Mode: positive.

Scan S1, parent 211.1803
69.0702(57)[C5H9+] 83.0856(32) 86.0965(1000)[C5H12N+] 112.0757(519)[C6H10NO+ (loss of C6H13N)] 129.1020(97)[C6H13N2O+ (loss of C6H10)] 211.1805(765)[C12H23N2O+ (precursor)]
Best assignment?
Composition C12H23N2O+; not identified further. (p = 1.00). tR 264 s.

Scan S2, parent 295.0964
53.0329(40) 57.0705(45) 67.0547(49)[C5H7+] 69.0703(66) 71.0859(60) 77.0612(48) 81.0700(106)[C6H9+] 83.0859(60) 93.0699(69)[C7H9+] 95.0854(65) 105.0700(66)[C8H9+] 109.1014(91) 121.1012(47) 175.2159(38) 187.1661(39) 202.1223(42) 214.8972(45) 237.1108(67) 253.0859(1000)[C16H13O3+ (loss of C2H2O)] 254.0895(67) 258.9701(49) 267.1021(115)[C17H15O3+ (loss of CO)] 277.2163(117) 295.0965(299)[C18H15O4+ (precursor)]
Identity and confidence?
Composition C18H15O4+; not identified further. (p = 0.92). tR 264 s.

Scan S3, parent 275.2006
55.0548(104)[C4H7+] 56.0096(47) 67.0545(82)[C5H7+] 69.0703(113)[C5H9+] 76.9170(65) 79.0548(63)[C6H7+] 80.0502(48) 81.0699(126)[C6H9+] 83.0858(103)[C6H11+] 91.0544(106)[C7H7+] 93.0696(109)[C7H9+] 95.0856(181)[C7H11+] 105.0699(321)[C8H9+] 107.0853(143)[C8H11+] 109.1010(60)[C8H13+] 119.0854(205)[C9H11+] 121.1012(61)[C9H13+] 131.0854(166)[C10H11+] 133.1012(248)[C10H13+] 135.1167(126)[C10H15+] 137.0958(73)[C9H13O+] 143.0853(65)[C11H11+] 145.1012(92)[C11H13+] 147.1172(265)[C11H15+] 161.0954(73)[C11H13O+] 161.1323(81)[C12H17+] 162.8822(58) 173.1322(123)[C13H17+] 177.1301(60) 181.0121(64) 239.1794(87)[C18H23+ (loss of 2 H2O)] 257.1926(88) 275.2003(1000)[C18H27O2+ (precursor)]
Best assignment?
Composition C18H27O2+; not identified further. (p = 1.00). tR 266 s.

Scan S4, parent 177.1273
67.0546(62)[C5H7+] 79.0545(96)[C6H7+ (loss of C6H10O)] 81.0335(16) 81.0701(170)[C6H9+ (loss of C6H8O)] 83.0493(24)[C5H7O+ (loss of C7H10)] 83.0854(16) 91.0543(84)[C7H7+ (loss of C5H10O)] 93.0699(263)[C7H9+ (loss of C5H8O)] 95.0491(40)[C6H7O+ (loss of C6H10)] 95.0856(46)[C7H11+ (loss of C5H6O)] 97.0647(59)[C6H9O+ (loss of C6H8)] 99.0806(17)[C6H11O+ (loss of C6H6)] 105.0698(57)[C8H9+ (loss of C4H8O)] 105.0761(15) 107.0854(70)[C8H11+ (loss of C4H6O)] 109.0647(25)[C7H9O+ (loss of C5H8)] 111.0807(20)[C7H11O+ (loss of C5H6)] 117.0337(18) 117.0698(118)[C9H9+ (loss of C3H8O)] 119.0855(33)[C9H11+ (loss of C3H6O)] 121.0647(31)[C8H9O+ (loss of C4H8)] 121.1011(54)[C9H13+ (loss of C3H4O)] 131.0856(160)[C10H11+ (loss of C2H6O)] 133.1012(268)[C10H13+ (loss of C2H4O)] 135.0805(39)[C9H11O+ (loss of C3H6)] 135.1170(67)[C10H15+ (loss of C2H2O)] 145.0284(34) 149.0593(25) 149.0957(25)[C10H13O+ (loss of C2H4)] 149.1325(98)[C11H17+ (loss of CO)] 159.1169(412)[C12H15+ (loss of H2O)] 160.1202(27) 172.9523(17) 177.1274(1000)[C12H17O+ (precursor)]
Identity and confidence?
Composition C12H17O+; not identified further. (p = 1.00). tR 269 s.

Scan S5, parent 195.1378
55.0548(68)[C4H7+] 58.0655(85) 67.0546(490)[C5H7+] 69.0703(126)[C5H9+] 71.0493(62)[C4H7O+] 79.0544(303)[C6H7+] 81.0700(1000)[C6H9+] 83.0493(125)[C5H7O+] 83.0856(96)[C6H11+] 84.9599(76) 91.0541(150)[C7H7+] 93.0699(671)[C7H9+] 95.0491(72)[C6H7O+] 95.0855(514)[C7H11+] 97.0648(315)[C6H9O+ (loss of C6H10O)] 99.0805(65)[C6H11O+ (loss of C6H8O)] 105.0698(103)[C8H9+ (loss of C4H10O2)] 107.0855(260)[C8H11+ (loss of C4H8O2)] 109.0646(63)[C7H9O+ (loss of C5H10O)] 111.0804(123)[C7H11O+ (loss of C5H8O)] 113.9636(70) 117.0699(142)[C9H9+ (loss of C3H10O2)] 121.0648(73)[C8H9O+ (loss of C4H10O)] 121.1014(133)[C9H13+ (loss of C3H6O2)] 131.0855(170)[C10H11+ (loss of C2H8O2)] 133.1012(274)[C10H13+ (loss of C2H6O2)] 135.0440(204) 135.0804(98)[C9H11O+ (loss of C3H8O)] 135.1168(682)[C10H15+ (loss of C2H4O2)] 136.0473(66) 136.1203(49) 149.1325(479)[C11H17+ (loss of CH2O2)] 153.0547(79) 159.1169(499)[C12H15+ (loss of 2 H2O)] 177.1273(403)[C12H17O+ (loss of H2O)] 195.1379(551)[C12H19O2+ (precursor)]
Which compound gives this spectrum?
Composition C12H19O2+; not identified further. (p = 1.00). tR 270 s.

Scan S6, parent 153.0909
55.0183(107)[C3H3O+ (loss of C6H10O)] 55.0547(238)[C4H7+ (loss of C5H6O2)] 56.9653(398) 57.0340(47)[C3H5O+ (loss of C6H8O)] 67.0546(139)[C5H7+ (loss of C4H6O2)] 69.0702(52)[C5H9+ (loss of C4H4O2)] 70.9422(30) 71.9521(44) 79.0544(755)[C6H7+ (loss of C3H6O2)] 80.0578(42) 81.0701(276)[C6H9+ (loss of C3H4O2)] 83.0493(42)[C5H7O+ (loss of C4H6O)] 83.0856(61)[C6H11+ (loss of C3H2O2)] 91.0542(87)[C7H7+ (loss of C2H6O2)] 93.0699(394)[C7H9+ (loss of C2H4O2)] 94.0734(40) 95.0855(43)[C7H11+ (loss of C2H2O2)] 97.0646(33) 97.1011(128)[C7H13+ (loss of C2O2)] 107.0855(1000)[C8H11+ (loss of CH2O2)] 109.0649(118)[C7H9O+ (loss of C2H4O)] 111.0804(614)[C7H11O+ (loss of C2H2O)] 111.9682(75) 112.0835(30) 117.0697(107)[C9H9+ (loss of 2 H2O)] 125.0961(829)[C8H13O+ (loss of CO)] 126.0994(57) 129.9790(33) 135.0804(469)[C9H11O+ (loss of H2O)] 136.0840(35) 153.0910(681)[C9H13O2+ (precursor)]
Identity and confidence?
Composition C9H13O2+; not identified further. (p = 1.00). tR 270 s.

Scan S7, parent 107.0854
79.0544(1000)[C6H7+ (loss of C2H4)] 91.0543(317)[C7H7+ (loss of CH4)] 105.0699(117) 107.0855(362)[C8H11+ (precursor)]
Annotation?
Composition C8H11+; not identified further. (p = 1.00). tR 272 s.

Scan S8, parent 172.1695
57.0703(252)[C4H9+] 60.0449(1000)[C2H6NO+] 71.0858(268)[C5H11+] 122.0192(145) 130.9663(32) 131.0857(47) 148.9770(95) 150.0143(204) 172.1695(687)[C10H22NO+ (precursor)]
Annotation?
Likely formula C10H21NO ([M+H]+, ion C10H22NO+). (p = 0.99). tR 278 s.
Structure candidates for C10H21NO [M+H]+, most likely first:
N-octan-3-ylacetamide, CCCCCC(CC)NC(C)=O: 0.10
other: 0.90

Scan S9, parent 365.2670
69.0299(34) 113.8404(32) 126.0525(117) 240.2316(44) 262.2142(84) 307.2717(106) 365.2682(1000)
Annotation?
Unknown. tR 296 s.

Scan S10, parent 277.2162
67.0545(99)[C5H7+] 69.0702(63)[C5H9+] 79.0544(141)[C6H7+] 81.0700(204)[C6H9+] 83.0860(54)[C6H11+] 84.9601(34) 91.0547(35) 93.0697(197)[C7H9+] 95.0855(154)[C7H11+] 105.0697(45)[C8H9+] 107.0856(173)[C8H11+] 109.0644(52)[C7H9O+] 109.1012(65)[C8H13+] 111.0438(114)[C6H7O2+] 119.0857(81)[C9H11+] 121.1014(280)[C9H13+] 123.1163(46)[C9H15+] 125.0597(47)[C7H9O2+] 131.0855(46)[C10H11+] 133.1012(88)[C10H13+] 135.0812(49)[C9H11O+] 135.1169(209)[C10H15+] 137.0597(1000)[C8H9O2+] 137.0959(49)[C9H13O+] 138.0628(43) 145.1008(37) 147.1164(127)[C11H15+] 149.0965(52)[C10H13O+] 149.1327(132)[C11H17+] 161.0958(69)[C11H13O+] 161.1322(62)[C12H17+] 163.1119(42)[C11H15O+] 175.1114(49)[C12H15O+] 230.9581(39) 259.2061(47)[C18H27O+ (loss of H2O)] 277.2160(283)[C18H29O2+ (precursor)]
What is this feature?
Composition C18H29O2+; not identified further. Likely class: Fatty Acyls. (p = 1.00). tR 298 s.

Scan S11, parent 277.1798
67.0545(79)[C5H7+] 69.0702(46)[C5H9+] 79.0544(59)[C6H7+] 81.0701(178)[C6H9+] 83.0492(34) 83.0858(33) 93.0699(121)[C7H9+] 95.0855(83)[C7H11+] 105.0699(41)[C8H9+] 107.0855(97)[C8H11+] 109.0647(75)[C7H9O+] 109.1014(39) 111.0439(143)[C6H7O2+] 119.0856(48)[C9H11+] 121.1011(131)[C9H13+] 133.1011(48)[C10H13+] 135.1169(147)[C10H15+] 137.0597(1000)[C8H9O2+] 138.0635(33) 147.1166(70)[C11H15+] 149.0965(39) 149.1321(45)[C11H17+] 151.0749(43)[C9H11O2+] 161.0962(42)[C11H13O+] 161.1326(40) 175.1119(40) 203.1794(49)[C15H23+ (loss of C2H2O3)] 231.1745(68)[C16H23O+ (loss of CH2O2)] 249.1838(34) 277.1794(71)[C17H25O3+ (precursor)]
Identity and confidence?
Composition C17H25O3+; not identified further. (p = 1.00). tR 299 s.

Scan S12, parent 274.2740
57.0704(21)[C4H9+] 68.9043(15) 69.0700(15)[C5H9+] 70.0653(35) 81.0700(15)[C6H9+] 88.0759(106) 91.0540(13) 93.0700(19)[C7H9+] 93.9457(14) 102.0914(41) 105.0694(31) 106.0863(64) 107.0734(16) 107.0855(31)[C8H11+] 119.0855(29) 131.0856(22) 133.1009(41) 147.1166(36) 147.9839(15) 256.2637(57)[C16H34NO+ (loss of H2O)] 257.1901(17) 274.2740(1000)[C16H36NO2+ (precursor)]
Best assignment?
Composition C16H36NO2+; not identified further. Likely class: Fatty Acyls. (p = 1.00). tR 299 s.

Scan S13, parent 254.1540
105.0699(1000)[C8H9+] 106.0731(39) 122.0964(566)[C8H12N+] 254.1541(204)[C17H20NO+ (precursor)]
What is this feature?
Likely formula C17H19NO ([M+H]+, ion C17H20NO+). Likely class: Fatty Acyls. (p = 1.00). tR 301 s.

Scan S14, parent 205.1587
68.0730(38) 81.0700(119)[C6H9+] 84.9599(103) 93.0698(124)[C7H9+] 95.0855(143)[C7H11+] 105.0699(192)[C8H9+] 107.0856(201)[C8H11+ (loss of C6H10O)] 109.0648(42)[C7H9O+ (loss of C7H12)] 109.1009(65)[C8H13+ (loss of C6H8O)] 113.9638(282) 117.0696(63)[C9H9+ (loss of C5H12O)] 119.0854(104)[C9H11+ (loss of C5H10O)] 121.1015(74)[C9H13+ (loss of C5H8O)] 123.0806(84)[C8H11O+ (loss of C6H10)] 131.0861(232)[C10H11+ (loss of C4H10O)] 131.9742(129) 133.1008(77)[C10H13+ (loss of C4H8O)] 135.0806(91)[C9H11O+ (loss of C5H10)] 145.1013(274)[C11H13+ (loss of C3H8O)] 147.1168(108)[C11H15+ (loss of C3H6O)] 149.0956(84)[C10H13O+ (loss of C4H8)] 159.1168(146)[C12H15+ (loss of C2H6O)] 161.1330(228)[C12H17+ (loss of C2H4O)] 163.1485(61)[C12H19+ (loss of C2H2O)] 177.1270(52)[C12H17O+ (loss of C2H4)] 187.1480(724)[C14H19+ (loss of H2O)] 192.0010(45) 205.1588(1000)[C14H21O+ (precursor)]
What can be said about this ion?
Composition C14H21O+; not identified further. (p = 1.00). tR 303 s.

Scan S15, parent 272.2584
54.0216(35) 57.0705(44)[C4H9+] 66.0131(35) 86.0602(107)[C4H8NO+] 100.0758(149)[C5H10NO+] 118.0859(44)[C5H12NO2+] 224.2132(43) 254.2479(1000)[C16H32NO+ (loss of H2O)] 255.2514(64) 272.2586(528)[C16H34NO2+ (precursor)]
What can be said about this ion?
Likely formula C16H33NO2 ([M+H]+, ion C16H34NO2+). (p = 0.81). tR 310 s.
Structure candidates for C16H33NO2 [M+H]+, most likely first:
CCCCCCCCCCCCN1CCOC(O)C1 (in silico): 0.11
other: 0.89

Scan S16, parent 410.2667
64.9325(50) 69.0702(71)[C5H9+] 84.0809(130)[C5H10N+] 134.9669(55) 212.0312(51)[C5H11NO6P+] 238.2530(1000)[C16H32N+] 239.2571(83) 256.2638(350)[C16H34NO+] 287.8141(61) 392.2557(113)[C19H39NO5P+ (loss of H2O)] 410.2672(175)[C19H41NO6P+ (precursor)]
Best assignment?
[M+H]+ of LPE O-14:1, C19H40NO6P. (p = 0.92). tR 341 s.

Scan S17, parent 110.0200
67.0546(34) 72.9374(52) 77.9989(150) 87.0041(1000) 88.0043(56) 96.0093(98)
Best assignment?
Not annotated. tR 352 s.

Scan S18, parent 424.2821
69.0702(33)[C5H9+] 83.0858(38)[C6H11+] 84.0809(118)[C5H10N+] 90.9769(50) 155.0103(31)[C3H8O5P+] 252.2685(1000)[C17H34N+] 253.2718(102) 270.2791(377)[C17H36NO+] 271.2824(45) 350.2454(56)[C17H37NO4P+ (loss of C3H6O2)] 406.2712(96)[C20H41NO5P+ (loss of H2O)] 424.2824(147)[C20H43NO6P+ (precursor)]
Best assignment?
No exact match. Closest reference: LPE O-16:1 ([M+H]+ 438.2979), shifted by -14.0157 (-CH2). That gives C20H42NO6P ([M+H]+). Probably one CH2 fewer (demethylated form or lower homolog); the site is not known. The link is tentative. tR 359 s.

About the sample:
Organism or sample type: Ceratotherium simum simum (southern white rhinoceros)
Mass spectrometer: Q Exactive
Material: feces
Health: healthy
Extract: methanol-water (1:1)
Setting: zoo
Sex: female
Method: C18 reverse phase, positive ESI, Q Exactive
Latitude and longitude as deposited: 32.88 N, 117.23 W
Project: SD Zoo - Rhino fecal samples 2019
Accession: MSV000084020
